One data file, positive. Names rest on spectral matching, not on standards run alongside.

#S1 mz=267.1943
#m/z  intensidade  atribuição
69.0338  100  C4H5O+
81.0700  43  C6H9+
93.0698  41  C7H9+
95.0855  43  C7H11+
99.0440  70  C5H7O2+
107.0854  59  C8H11+
109.0647  43  C7H9O+
119.0854  48  C9H11+
121.1011  43
123.0803  63
149.0961  53  C10H13O+
163.1117  44  C11H15O+
181.1221  95  C11H17O2+ (loss of C5H10O)
207.1377  44  C13H19O2+ (loss of C3H8O)
209.1172  58  C12H17O3+ (loss of C4H10)
231.1376  49
249.1120  70
249.1481  75
-> Ion formula C16H27O3+; adduct and structure open. RT = 2.4 min

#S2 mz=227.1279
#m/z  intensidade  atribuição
67.0545  10  C5H7+
83.0492  12  C5H7O+
93.0698  8  C7H9+
95.0854  12  C7H11+
99.0440  9  C5H7O2+
105.0334  26  C7H5O+
107.0854  7  C8H11+
109.1011  12  C8H13+
111.0440  42  C6H7O2+
111.0803  13  C7H11O+
121.1011  8
135.1167  12  C10H15+ (loss of C2H4O4)
145.1011  9  C11H13+ (loss of CH6O4)
149.0597  100  C9H9O2+ (loss of C3H10O2)
153.1273  20  C10H17O+ (loss of C2H2O3)
163.1116  28  C11H15O+ (loss of CH2O2 + H2O)
181.1222  27  C11H17O2+ (loss of CH2O2)
191.1065  14  C12H15O2+ (loss of 2 H2O)
-> Ion formula C12H19O4+; adduct and structure open. RT = 2.4 min

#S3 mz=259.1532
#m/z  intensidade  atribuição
57.0340  20  C3H5O+
69.0702  29  C5H9+
81.0700  32  C6H9+
93.0699  30  C7H9+
95.0855  59  C7H11+
97.0648  16  C6H9O+
97.1011  19  C7H13+
101.0597  23  C5H9O2+
121.1011  100
129.0545  23  C6H9O3+
139.1117  100  C9H15O+
163.1117  18  C11H15O+ (loss of C2H8O4)
181.1222  32  C11H17O2+ (loss of C2H6O3)
203.1277  79  C10H19O4+ (loss of C3H4O)
223.1329  14  C13H19O3+ (loss of 2 H2O)
225.1487  14
241.1431  32  C13H21O4+ (loss of H2O)
259.1534  62  precursor
-> Likely formula C13H22O5 ([M+H]+, ion C13H23O5+). RT = 2.4 min.
Chance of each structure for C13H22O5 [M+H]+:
- 10-(oxiran-2-ylmethoxy)-10-oxodecanoic acid, O=C(O)CCCCCCCCC(=O)OCC1CO1 (0.09)
- O=C1CCCCCCCCC(=O)OCC(O)CO1 (in silico) (0.03)
- something else (0.88)

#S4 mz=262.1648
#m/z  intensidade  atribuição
67.0545  19  C5H7+
81.0700  50  C6H9+
83.0856  21  C6H11+
93.0699  23  C7H9+
107.0855  14  C8H11+
109.1011  19  C8H13+
111.0440  17  C6H7O2+
111.0804  15  C7H11O+
123.1167  100  C9H15+
124.1201  14
133.1011  41  C10H13+
151.1117  14  C10H15O+
163.1117  22  C11H15O+ (loss of CH9NO4)
181.1221  26  C11H17O2+ (loss of CH7NO3)
187.1328  60  C10H19O3+ (loss of C2H5NO2)
191.1066  39  C12H15O2+ (loss of H9NO3)
227.1275  64  C12H19O4+ (loss of H2O + NH3)
243.1587  34
-> Likely formula C12H20O5 ([M+NH4]+, ion C12H24NO5+). RT = 2.4 min

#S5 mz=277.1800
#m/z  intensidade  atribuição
67.0545  15  C5H7+
81.0700  28  C6H9+
93.0699  21  C7H9+
95.0855  16  C7H11+
97.0648  15  C6H9O+
107.0855  16  C8H11+
109.1011  61  C8H13+
111.0804  14  C7H11O+
119.0855  13  C9H11+
123.0804  12
123.1167  45  C9H15+
125.0597  100  C7H9O2+
133.1011  35  C10H13+
137.0961  24  C9H13O+
147.1168  16  C11H15+
187.1328  47  C10H19O3+ (loss of C7H6)
243.1589  56
277.1794  19  precursor
-> Ion formula C17H25O3+; adduct and structure open. RT = 2.4 min

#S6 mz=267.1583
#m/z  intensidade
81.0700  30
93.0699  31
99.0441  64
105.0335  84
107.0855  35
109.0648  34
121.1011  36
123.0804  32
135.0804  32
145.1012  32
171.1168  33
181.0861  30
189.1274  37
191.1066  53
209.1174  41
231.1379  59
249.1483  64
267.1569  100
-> Unassigned. RT = 2.4 min

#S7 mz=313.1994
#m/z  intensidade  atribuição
71.0494  76  C4H7O+
81.0700  40  C6H9+
93.0699  58  C7H9+
95.0855  65  C7H11+
99.0440  36  C5H7O2+
99.0804  39  C6H11O+
107.0855  59  C8H11+
121.1011  46
125.0597  96  C7H9O2+
127.1117  100  C8H15O+
149.1325  49  C11H17+
155.1066  53  C9H15O2+
163.1118  41  C11H15O+
167.1430  64  C11H19O+
191.1066  81
209.1173  84  C12H17O3+
259.1688  38  C17H23O2+ (loss of 3 H2O)
277.1792  86  C17H25O3+ (loss of 2 H2O)
-> Likely formula C17H28O5 ([M+H]+, ion C17H29O5+). RT = 2.4 min

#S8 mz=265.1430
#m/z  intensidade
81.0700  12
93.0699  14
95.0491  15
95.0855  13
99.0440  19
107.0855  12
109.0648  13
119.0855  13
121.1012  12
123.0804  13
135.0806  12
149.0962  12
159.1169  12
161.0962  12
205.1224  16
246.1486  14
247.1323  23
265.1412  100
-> Unknown. RT = 2.5 min

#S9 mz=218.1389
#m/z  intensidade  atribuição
57.0339  3
81.0700  8  C6H9+
85.0285  5  C4H5O2+
95.0855  15  C7H11+
99.0440  4  C5H7O2+
99.0805  3
105.0699  4
107.0490  3
113.0961  68  C7H13O+
114.0994  6
123.0804  18
141.0910  100  C8H13O2+ (loss of C2H7NO2)
142.0944  9
159.1169  4
178.0644  4
183.1380  5
201.1119  22  C10H17O4+ (loss of NH3)
202.1150  3
-> Likely formula C10H16O4 ([M+NH4]+, ion C10H20NO4+). RT = 2.5 min

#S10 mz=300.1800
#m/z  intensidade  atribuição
93.0698  6  C7H9+
95.0855  8  C7H11+
99.0440  9  C5H7O2+
107.0491  100  C7H7O+
107.0854  5  C8H11+
108.0524  10
133.0647  7  C9H9O+
135.1167  18  C10H15+
145.1011  9  C11H13+
163.1117  32  C11H15O+
181.1222  7  C11H17O2+
187.1116  7  C13H15O+
205.1223  5  C13H17O2+ (loss of C2H9NO3)
223.1329  11  C13H19O3+ (loss of C2H7NO2)
227.1278  43  C12H19O4+ (loss of C3H7NO)
247.1326  7  C15H19O3+ (loss of 2 H2O + NH3)
265.1430  15  C15H21O4+ (loss of H2O + NH3)
283.1534  18  C15H23O5+ (loss of NH3)
-> Likely formula C15H22O5 ([M+NH4]+, ion C15H26NO5+). RT = 2.5 min.
Chance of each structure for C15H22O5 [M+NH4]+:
- artemisinin, CC1CCC2C(C)C(=O)OC3OC4(C)CCC1C32OO4 (0.08)
- Pleurospiroketal A, C=C1C2CCC(C)(O)C(O)C2OC12OC(C)(C)CC2=O (0.04)
- 4,4-bis(2-oxopropyl)nonane-2,5,8-trione, CC(=O)CCC(=O)C(CC(C)=O)(CC(C)=O)CC(C)=O (0.04)
- C=C1C(=O)OC(CC(C)=O)C1CC(=O)C(C)CCCO (0.03)
- something else (0.81)

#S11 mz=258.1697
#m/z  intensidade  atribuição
67.0546  6  C5H7+
71.0494  5  C4H7O+
85.0285  7  C4H5O2+
86.0601  56  C4H8NO+
87.0441  11  C4H7O2+
93.0699  11  C7H9+
95.0855  42  C7H11+
104.0706  43  C4H10NO2+
109.1012  20  C8H13+
113.0597  5  C6H9O2+
119.0855  18  C9H11+
137.0961  25  C9H13O+
154.1227  8  C9H16NO+
155.1067  100  C9H15O2+
156.1101  11
222.1489  15  C13H20NO2+ (loss of 2 H2O)
240.1593  24  C13H22NO3+ (loss of H2O)
258.1696  10  precursor
-> Likely formula C13H23NO4 ([M+H]+, ion C13H24NO4+). RT = 2.5 min

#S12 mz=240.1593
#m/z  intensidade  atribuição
58.0656  47  C3H8N+
81.0700  25  C6H9+
86.0601  19  C4H8NO+
87.0441  20  C4H7O2+
93.0699  17  C7H9+
95.0855  17  C7H11+
99.0441  22  C5H7O2+
107.0855  20  C8H11+
123.0804  15
123.1167  21  C9H15+
125.0961  26
133.1011  15  C10H13+
137.0961  22  C9H13O+
141.0910  16  C8H13O2+ (loss of C5H9NO)
154.1226  74  C9H16NO+ (loss of C4H6O2)
194.1535  31  C12H20NO+ (loss of CH2O2)
222.1488  100  C13H20NO2+ (loss of H2O)
240.1592  53  precursor
-> Ion formula C13H22NO3+; adduct and structure open. RT = 2.5 min

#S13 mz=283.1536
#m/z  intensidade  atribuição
93.0699  8  C7H9+
95.0855  9  C7H11+
99.0440  17  C5H7O2+
101.0597  9  C5H9O2+
107.0491  100  C7H7O+
108.0525  11
133.0648  9  C9H9O+
135.1167  14  C10H15+
145.1012  10  C11H13+
163.1117  24  C11H15O+
183.1016  19  C10H15O3+
189.1276  9  C13H17O+ (loss of C2H6O4)
205.1223  10  C13H17O2+ (loss of C2H6O3)
223.1331  13  C13H19O3+ (loss of C2H4O2)
227.1279  25  C12H19O4+ (loss of C3H4O)
247.1329  11  C15H19O3+ (loss of 2 H2O)
265.1428  18  C15H21O4+ (loss of H2O)
283.1501  11
-> Ion formula C15H23O5+; adduct and structure open. Possibly an in-source product of S10. RT = 2.5 min

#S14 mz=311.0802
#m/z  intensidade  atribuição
92.0495  19  C6H6N+
99.0440  3
108.0444  34  C6H6NO+
123.0804  3
125.0961  3
127.1118  3
154.0611  3  C6H8N3O2+
155.0690  4
156.0114  65  C6H6NO2S+
156.0769  76  C6H10N3O2+
157.0148  5
157.0808  5
173.0585  3
218.0232  12  C6H8N3O4S+ (loss of C6H7N)
225.1128  3
245.1032  16  C12H13N4O2+ (loss of H2O2S)
246.1065  3
311.0802  100  precursor
-> Level 2: Sulfadimethoxine | C12H14N4O4S | [M+H]+ | COc1cc(NS(=O)(=O)c2ccc(N)cc2)nc(OC)n1 Alternative with the same formula: Sulfadoxine (COc1ncnc(NS(=O)(=O)c2ccc(N)cc2)c1OC). Class: Benzenoids > Benzene and substituted derivatives. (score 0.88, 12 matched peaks). RT = 2.5 min

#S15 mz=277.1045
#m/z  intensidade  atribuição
81.0699  6  C6H9+
87.0441  4  C4H7O2+
93.0698  5  C7H9+
95.0855  5  C7H11+
97.0648  4  C6H9O+
97.1011  5  C7H13+
107.0855  5  C8H11+
109.1011  5  C8H13+
121.1011  4
123.0804  5
125.0598  7  C7H9O2+
125.0961  13
133.1011  5  C10H13+
143.1066  10  C8H15O2+
149.0963  4  C10H13O+
192.1747  6
260.1252  7
277.1045  100  precursor
-> Likely formula C13H18O5 ([M+Na]+, ion C13H18NaO5+). RT = 2.5 min

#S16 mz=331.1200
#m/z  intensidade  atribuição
81.0700  15  C6H9+
95.0855  18  C7H11+
99.0440  20  C5H7O2+
107.0855  17  C8H11+
109.0648  21  C7H9O+
123.0804  17
125.0960  23
131.0491  24  C9H7O+
137.0597  50  C8H9O2+
149.0597  74  C9H9O2+
161.0597  52  C10H9O2+
221.0599  23  C15H9O2+
225.0911  51  C15H13O2+
253.0857  100  C16H13O3+ (loss of C2H6O3)
254.0902  26
285.1114  37  C17H17O4+ (loss of CH2O2)
313.1062  22  C18H17O5+ (loss of H2O)
331.1161  18  precursor
-> Likely formula C18H18O6 ([M+H]+, ion C18H19O6+). RT = 2.5 min.
Chance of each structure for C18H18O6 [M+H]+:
- Ficusal, COc1cc(C2Oc3c(OC)cc(C=O)cc3C2CO)ccc1O (0.09)
- 3,4-bis(4-hydroxy-3-methoxyphenyl)oxolan-2-one, COc1cc(C2COC(=O)C2c2ccc(O)c(OC)c2)ccc1O (0.04)
- something else (0.87)

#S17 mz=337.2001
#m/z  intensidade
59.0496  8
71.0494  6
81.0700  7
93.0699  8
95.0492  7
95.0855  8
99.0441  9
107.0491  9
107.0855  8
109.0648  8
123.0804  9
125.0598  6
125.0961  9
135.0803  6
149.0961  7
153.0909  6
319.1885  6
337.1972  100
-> No annotation. RT = 2.5 min

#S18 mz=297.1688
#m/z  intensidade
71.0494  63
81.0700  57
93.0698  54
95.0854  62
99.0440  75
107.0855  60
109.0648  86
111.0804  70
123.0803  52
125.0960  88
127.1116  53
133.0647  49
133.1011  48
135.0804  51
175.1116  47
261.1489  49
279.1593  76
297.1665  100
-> No annotation. RT = 2.5 min

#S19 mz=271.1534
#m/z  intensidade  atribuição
57.0339  12  C3H5O+
67.0545  20  C5H7+
81.0700  23  C6H9+
91.0542  24  C7H7+
93.0698  15  C7H9+
105.0698  18  C8H9+
107.0855  28  C8H11+
109.1011  52  C8H13+
123.1167  13  C9H15+
133.1011  100  C10H13+
134.1044  12
139.0753  9  C8H11O2+
151.1117  62  C10H15O+
152.1151  7
169.1223  11  C10H17O2+
237.1484  28
253.1430  16  C14H21O4+ (loss of H2O)
271.1534  36  precursor
-> Ion formula C14H23O5+; adduct and structure open. RT = 2.5 min

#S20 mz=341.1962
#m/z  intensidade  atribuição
71.0494  53  C4H7O+
81.0700  60  C6H9+
93.0699  58  C7H9+
95.0491  57  C6H7O+
95.0855  63  C7H11+
97.0648  55  C6H9O+
99.0440  100  C5H7O2+
107.0855  67  C8H11+
109.0648  69  C7H9O+
111.0805  60  C7H11O+
123.0804  85
125.0960  59
127.1117  65  C8H15O+
135.0804  66
139.0753  54  C8H11O2+
153.0910  56  C9H13O2+
155.1066  59  C9H15O2+
305.1743  64  C18H25O4+ (loss of 2 H2O)
-> Ion formula C18H29O6+; adduct and structure open. RT = 2.5 min

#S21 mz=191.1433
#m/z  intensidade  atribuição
69.0702  38  C5H9+
93.0698  24  C7H9+ (loss of C6H10O)
105.0699  37  C8H9+ (loss of C5H10O)
107.0855  26  C8H11+ (loss of C5H8O)
109.0647  17  C7H9O+ (loss of C6H10)
119.0855  28  C9H11+ (loss of C4H8O)
121.1011  20
131.0492  21
131.0855  47  C10H11+ (loss of C3H8O)
133.1011  100  C10H13+ (loss of C3H6O)
135.0803  33
145.1012  39  C11H13+ (loss of C2H6O)
147.1168  23  C11H15+ (loss of C2H4O)
149.0962  19  C10H13O+ (loss of C3H6)
149.1326  25  C11H17+ (loss of C2H2O)
173.0961  15
173.1324  55  C13H17+ (loss of H2O)
191.1430  47  precursor
-> Ion formula C13H19O+; adduct and structure open. RT = 2.5 min

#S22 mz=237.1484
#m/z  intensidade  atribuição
71.0494  25  C4H7O+
81.0700  12  C6H9+
93.0699  19  C7H9+
95.0855  19  C7H11+
99.0804  40  C6H11O+
107.0855  17  C8H11+
109.0648  16  C7H9O+
121.1012  17
123.0804  24
127.1117  22  C8H15O+
139.0753  100  C8H11O2+ (loss of C6H10O)
149.0961  27  C10H13O+ (loss of C4H8O2)
150.0911  42
151.0754  67  C9H11O2+ (loss of C5H10O)
168.1019  15
192.1375  12
219.1380  47  C14H19O2+ (loss of H2O)
237.1472  90  precursor
-> Ion formula C14H21O3+; adduct and structure open. RT = 2.6 min

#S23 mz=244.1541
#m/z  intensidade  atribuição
55.0555  18
67.0553  19  C5H7+
81.0700  24  C6H9+
93.0699  22  C7H9+
95.0855  54  C7H11+
97.1012  44  C7H13+
99.0440  20  C5H7O2+
107.0855  27  C8H11+
109.1012  41  C8H13+
119.0855  25  C9H11+
123.0804  20
123.1168  22  C9H15+
125.0961  53
137.0961  27  C9H13O+
155.1066  100  C9H15O2+ (loss of C3H7NO2)
165.1275  23  C11H17O+ (loss of CH5NO3)
189.1121  31  C9H17O4+ (loss of C3H5N)
198.1488  32  C11H20NO2+ (loss of CH2O2)
-> Ion formula C12H22NO4+; adduct and structure open. RT = 2.6 min

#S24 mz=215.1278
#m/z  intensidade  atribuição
79.0543  6  C6H7+
81.0699  6  C6H9+
95.0855  19  C7H11+
105.0698  23  C8H9+
106.0732  2
123.0803  100
124.0837  9
133.0647  9  C9H9O+ (loss of C2H10O3)
141.0909  3
151.0753  99  C9H11O2+ (loss of C2H8O2)
152.0786  11
169.0858  3
197.1171  5  C11H17O3+ (loss of H2O)
-> Ion formula C11H19O4+; adduct and structure open. RT = 2.6 min

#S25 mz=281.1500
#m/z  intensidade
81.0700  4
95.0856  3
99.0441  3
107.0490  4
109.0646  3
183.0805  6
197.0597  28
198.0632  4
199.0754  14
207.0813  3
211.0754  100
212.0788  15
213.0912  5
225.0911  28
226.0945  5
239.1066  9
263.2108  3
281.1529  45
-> Unknown. RT = 2.6 min

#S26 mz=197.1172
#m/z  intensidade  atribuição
79.0543  5  C6H7+
81.0699  2
95.0854  20  C7H11+
105.0698  25  C8H9+ (loss of C3H8O3)
106.0731  2
123.0803  100
124.0837  9
133.0646  6  C9H9O+ (loss of C2H8O2)
151.0753  57  C9H11O2+ (loss of C2H6O)
152.0786  6
-> Ion formula C11H17O3+; adduct and structure open. RT = 2.6 min

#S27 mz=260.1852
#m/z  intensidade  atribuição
55.0547  35  C4H7+
57.0339  15  C3H5O+
67.0545  18  C5H7+
69.0701  29  C5H9+
79.0543  16  C6H7+
81.0700  23  C6H9+
83.0857  27  C6H11+
93.0699  13  C7H9+
95.0855  19  C7H11+
97.1011  64  C7H13+
107.0855  20  C8H11+
115.0754  15  C6H11O2+
123.0803  32
125.0961  100
143.1066  72  C8H15O2+
151.0754  51
175.0966  13  C8H15O4+ (loss of C5H11N)
197.1172  22  C11H17O3+ (loss of C2H9NO)
-> Ion formula C13H26NO4+; adduct and structure open. RT = 2.6 min

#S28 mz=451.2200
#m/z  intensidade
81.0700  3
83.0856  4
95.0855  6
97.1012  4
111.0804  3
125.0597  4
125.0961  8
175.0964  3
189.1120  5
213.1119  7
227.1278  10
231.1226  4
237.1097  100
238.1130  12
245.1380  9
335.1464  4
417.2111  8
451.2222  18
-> No confident match or formula. RT = 2.6 min

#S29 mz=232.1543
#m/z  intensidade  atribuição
81.0699  3
95.0854  5  C7H11+
105.0698  10  C8H9+
123.0804  42
124.0837  4
133.0647  4  C9H9O+ (loss of C2H13NO3)
141.0910  3
151.0753  100  C9H11O2+ (loss of C2H11NO2)
152.0787  11
169.0859  5  C9H13O3+ (loss of C2H9NO)
187.0965  3
197.1171  31  C11H17O3+ (loss of H2O + NH3)
198.1204  5
215.1277  10  C11H19O4+ (loss of NH3)
-> Ion formula C11H22NO4+; adduct and structure open. RT = 2.6 min

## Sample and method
Source: Homo sapiens
MS platform: Q Exactive
Run details: extract: ethanol-water (9:1); method: C18 reverse phase, positive ESI, Q Exactive; material: oral cavity swab; time: day 4
